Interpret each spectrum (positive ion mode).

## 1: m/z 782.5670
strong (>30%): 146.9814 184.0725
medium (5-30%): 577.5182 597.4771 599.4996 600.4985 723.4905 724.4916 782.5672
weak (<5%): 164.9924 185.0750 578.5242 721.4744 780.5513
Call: Composition C42H82NNaO8P+; not identified further. Class: Glycerophospholipids. Retention time: 7.8 min.
Fragment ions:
m/z 782.5672 C42H82NNaO8P+ precursor
m/z 723.4905 C39H73NaO8P+ (C3H9N lost)
m/z 146.9814 C2H5NaO4P+

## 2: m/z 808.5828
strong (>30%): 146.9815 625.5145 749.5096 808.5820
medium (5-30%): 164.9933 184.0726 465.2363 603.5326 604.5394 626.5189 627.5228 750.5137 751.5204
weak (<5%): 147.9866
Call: Composition C44H84NNaO8P+; not identified further. Class: Glycerophospholipids. Retention time: 8.5 min.
Fragment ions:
m/z 751.5204 C41H77NaO8P+ (C3H7N lost)
m/z 749.5096 C41H75NaO8P+ (C3H9N lost)
m/z 465.2363 C23H39NaO6P+
m/z 146.9815 C2H5NaO4P+

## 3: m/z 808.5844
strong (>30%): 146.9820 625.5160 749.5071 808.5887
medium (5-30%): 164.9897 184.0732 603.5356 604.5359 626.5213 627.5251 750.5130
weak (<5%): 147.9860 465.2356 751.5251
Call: Composition C44H84NNaO8P+; not identified further. Class: Glycerophospholipids. Retention time: 9.1 min.
Fragment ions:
m/z 808.5887 C44H84NNaO8P+ precursor
m/z 751.5251 C41H77NaO8P+ (C3H7N lost)
m/z 749.5071 C41H75NaO8P+ (C3H9N lost)
m/z 146.9820 C2H5NaO4P+

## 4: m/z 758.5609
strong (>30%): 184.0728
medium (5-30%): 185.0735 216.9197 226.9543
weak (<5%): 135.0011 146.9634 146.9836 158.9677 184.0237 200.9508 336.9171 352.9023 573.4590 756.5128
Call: Likely formula C42H80NO8P ([M+H]+, ion C42H81NO8P+). Class: Glycerophospholipids. Retention time: 9.2 min.
Fragment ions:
m/z 184.0728 C5H15NO4P+

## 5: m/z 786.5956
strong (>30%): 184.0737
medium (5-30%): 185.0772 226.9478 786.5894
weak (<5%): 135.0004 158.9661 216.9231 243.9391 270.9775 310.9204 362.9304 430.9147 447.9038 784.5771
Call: phosphatidylcholine; PC 36:2; C44H84NO8P; [M+H]+. Only the total of carbons and double bonds is known. Retention time: 10.7 min.
Fragment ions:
m/z 184.0737 C5H15NO4P+

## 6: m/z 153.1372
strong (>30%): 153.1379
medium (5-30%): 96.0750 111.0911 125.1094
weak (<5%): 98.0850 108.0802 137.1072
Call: Composition C9H17N2+; not identified further. Retention time: 11.1 min.
Fragment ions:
m/z 153.1379 C9H17N2+ precursor
m/z 137.1072 C8H13N2+ (CH4 lost)
m/z 111.0911 C6H11N2+ (C3H6 lost)
m/z 108.0802 C7H10N+ (C2H7N lost)

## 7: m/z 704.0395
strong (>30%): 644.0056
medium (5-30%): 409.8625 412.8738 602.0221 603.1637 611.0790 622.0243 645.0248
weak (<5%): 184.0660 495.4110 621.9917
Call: Ion C19H22ClF3N3O20+; neutral C19H21ClF3N3O20, RDBE 9; structure open. Retention time: 12.6 min.
Fragment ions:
m/z 645.0248 C17H20ClF2N2O20+ (C2H2FN lost)
m/z 611.0790 C18H22F3N2O18+ (CClNO2 lost)

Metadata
Source given for the study: animalia
Acquired on: maXis
Preparation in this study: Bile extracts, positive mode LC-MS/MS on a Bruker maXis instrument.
Method: positive mode LC-MS/MS, maXis
Material: bile
Project: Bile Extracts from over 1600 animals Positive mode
